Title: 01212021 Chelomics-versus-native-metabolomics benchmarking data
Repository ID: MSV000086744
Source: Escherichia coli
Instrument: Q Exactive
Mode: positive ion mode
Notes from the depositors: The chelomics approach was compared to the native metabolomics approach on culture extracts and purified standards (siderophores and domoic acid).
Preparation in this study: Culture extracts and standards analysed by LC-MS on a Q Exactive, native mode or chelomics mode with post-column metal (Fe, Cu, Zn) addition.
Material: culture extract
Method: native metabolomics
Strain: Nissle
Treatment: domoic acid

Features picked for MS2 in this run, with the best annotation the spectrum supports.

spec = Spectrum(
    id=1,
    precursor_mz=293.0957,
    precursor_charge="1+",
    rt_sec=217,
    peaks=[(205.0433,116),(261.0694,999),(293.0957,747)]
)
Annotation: Fragment formulas: 261.0694 C13H13N2O2S+, 205.0433 C10H9N2OS+. Tentative composition C14H17N2O3S+.
Chance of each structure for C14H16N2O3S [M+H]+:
COC(=O)C(C)Sc1nccn1-c1cccc(OC)c1 (0.25)
COC(=O)C(C)Sc1nccn1-c1ccc(OC)cc1 (0.04)
none of these (0.71)

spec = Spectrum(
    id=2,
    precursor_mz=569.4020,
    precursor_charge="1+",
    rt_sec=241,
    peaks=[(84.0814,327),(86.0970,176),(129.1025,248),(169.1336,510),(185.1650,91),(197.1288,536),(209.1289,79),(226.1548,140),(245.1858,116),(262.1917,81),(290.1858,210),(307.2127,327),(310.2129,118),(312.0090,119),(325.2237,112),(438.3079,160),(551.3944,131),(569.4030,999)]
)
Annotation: Fragments: 197.1288 C10H17N2O2+, 169.1336 C9H17N2O+, 84.0814 C5H10N+. Likely formula C28H52N6O6 ([M+H]+, ion C28H53N6O6+).

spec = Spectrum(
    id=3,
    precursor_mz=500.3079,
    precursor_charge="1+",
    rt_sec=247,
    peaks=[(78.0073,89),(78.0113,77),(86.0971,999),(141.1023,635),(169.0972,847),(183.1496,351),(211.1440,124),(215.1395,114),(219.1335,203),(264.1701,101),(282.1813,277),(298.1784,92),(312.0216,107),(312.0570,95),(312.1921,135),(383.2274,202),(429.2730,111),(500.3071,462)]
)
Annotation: Peaks explained: 169.0972 C8H13N2O2+, 141.1023 C7H13N2O+, 86.0971 C5H12N+. Likely formula C23H41N5O7 ([M+H]+, ion C23H42N5O7+). Class: Polypeptides.

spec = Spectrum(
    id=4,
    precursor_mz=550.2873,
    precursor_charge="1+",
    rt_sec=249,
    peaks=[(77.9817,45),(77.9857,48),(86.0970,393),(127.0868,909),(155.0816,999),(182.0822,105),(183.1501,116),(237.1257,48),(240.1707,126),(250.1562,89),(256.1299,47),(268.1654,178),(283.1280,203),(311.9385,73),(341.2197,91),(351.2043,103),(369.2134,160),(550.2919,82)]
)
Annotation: Fragment formulas: 268.1654 C13H22N3O3+, 155.0816 C7H11N2O2+, 127.0868 C6H11N2O+, 86.0970 C5H12N+. Likely formula C26H39N5O8 ([M+H]+, ion C26H40N5O8+). Class: Polypeptides.

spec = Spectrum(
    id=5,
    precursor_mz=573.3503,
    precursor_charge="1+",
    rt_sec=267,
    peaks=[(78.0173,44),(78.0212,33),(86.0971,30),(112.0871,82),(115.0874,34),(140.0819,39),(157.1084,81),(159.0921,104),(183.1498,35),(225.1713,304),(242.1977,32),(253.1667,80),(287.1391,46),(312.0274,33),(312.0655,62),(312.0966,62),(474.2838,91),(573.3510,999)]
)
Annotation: Peaks explained: 225.1713 C11H21N4O+, 159.0921 C10H11N2+. Likely formula C28H44N8O5 ([M+H]+, ion C28H45N8O5+). Class: Polypeptides.

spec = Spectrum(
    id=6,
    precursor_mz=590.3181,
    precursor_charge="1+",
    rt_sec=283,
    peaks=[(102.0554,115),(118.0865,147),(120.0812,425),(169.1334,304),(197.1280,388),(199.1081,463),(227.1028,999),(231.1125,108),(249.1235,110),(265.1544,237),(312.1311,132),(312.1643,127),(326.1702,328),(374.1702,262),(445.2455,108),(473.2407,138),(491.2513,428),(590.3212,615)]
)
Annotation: Assigned ions: 491.2513 C24H35N4O7+, 227.1028 C10H15N2O4+, 199.1081 C9H15N2O3+, 120.0812 C8H10N+. Likely formula C29H43N5O8 ([M+H]+, ion C29H44N5O8+). Class: Polypeptides.
Chance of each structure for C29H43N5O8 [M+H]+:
CC(C)C(N)C(=O)N1CCCC1C(=O)NC(CCC(=O)O)C(=O)NC(Cc1ccccc1)C(=O)NC(C(=O)O)C(C)C (in silico) (0.21)
none of these (0.79)

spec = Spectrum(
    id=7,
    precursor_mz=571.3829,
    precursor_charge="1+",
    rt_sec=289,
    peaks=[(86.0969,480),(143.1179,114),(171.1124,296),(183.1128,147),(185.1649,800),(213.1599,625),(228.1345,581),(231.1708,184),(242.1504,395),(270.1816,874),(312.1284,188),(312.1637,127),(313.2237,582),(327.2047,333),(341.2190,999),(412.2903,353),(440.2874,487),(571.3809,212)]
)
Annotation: Peaks explained: 341.2190 C16H29N4O4+, 270.1816 C13H24N3O3+, 213.1599 C11H21N2O2+, 185.1649 C10H21N2O+. Likely formula C27H50N6O7 ([M+H]+, ion C27H51N6O7+). Class: Carboxylic acids and derivatives.

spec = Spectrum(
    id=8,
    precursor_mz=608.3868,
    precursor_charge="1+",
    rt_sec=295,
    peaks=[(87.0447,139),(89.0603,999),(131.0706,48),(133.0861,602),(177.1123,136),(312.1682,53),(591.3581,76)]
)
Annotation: Fragments: 133.0861 C6H13O3+, 89.0603 C4H9O2+, 87.0447 C4H7O2+. HO-PEG13-OH, OCCOCCOCCOCCOCCOCCOCCOCCOCCOCCOCCOCCOCCO; C26H54O14, [M+NH4]+. No standard was run. Class: Organooxygen compounds.
Chance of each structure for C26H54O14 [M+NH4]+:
HO-PEG13-OH, OCCOCCOCCOCCOCCOCCOCCOCCOCCOCCOCCOCCOCCO (0.95)
none of these (0.05)

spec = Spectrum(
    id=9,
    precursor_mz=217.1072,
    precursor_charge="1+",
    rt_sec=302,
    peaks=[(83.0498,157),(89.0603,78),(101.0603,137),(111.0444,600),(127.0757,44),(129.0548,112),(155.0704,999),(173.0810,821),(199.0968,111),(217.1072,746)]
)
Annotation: Peaks explained: 173.0810 C8H13O4+, 155.0704 C8H11O3+. The ion is C10H17O5+.

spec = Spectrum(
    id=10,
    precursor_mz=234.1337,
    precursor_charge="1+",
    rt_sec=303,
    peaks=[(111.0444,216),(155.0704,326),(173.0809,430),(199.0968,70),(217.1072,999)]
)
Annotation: Assigned ions: 217.1072 C10H17O5+, 173.0809 C8H13O4+, 155.0704 C8H11O3+. The ion is C10H20NO5+.

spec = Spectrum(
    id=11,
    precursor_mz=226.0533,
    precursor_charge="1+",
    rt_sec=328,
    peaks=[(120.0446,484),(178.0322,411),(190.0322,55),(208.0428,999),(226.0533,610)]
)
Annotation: Main product ions: 208.0428 C10H10NO2S+, 178.0322 C9H8NOS+, 120.0446 C7H6NO+. Likely formula C10H11NO3S ([M+H]+, ion C10H12NO3S+).
Chance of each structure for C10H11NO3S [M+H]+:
OCC1N=C(c2ccccc2O)SC1O (in silico) (0.05)
Oc1ccccc1C1=NC(C(O)O)CS1 (in silico) (0.04)
OCC1(O)CSC(c2ccccc2O)=N1 (in silico) (0.03)
none of these (0.88)

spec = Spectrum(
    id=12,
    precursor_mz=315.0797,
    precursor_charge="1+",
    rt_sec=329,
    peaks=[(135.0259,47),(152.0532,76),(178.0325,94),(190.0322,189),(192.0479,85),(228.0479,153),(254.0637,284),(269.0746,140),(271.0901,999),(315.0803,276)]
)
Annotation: Fragments: 271.0901 C15H15N2OS+, 254.0637 C15H12NOS+, 228.0479 C13H10NOS+. Likely formula C16H14N2O3S ([M+H]+, ion C16H15N2O3S+).
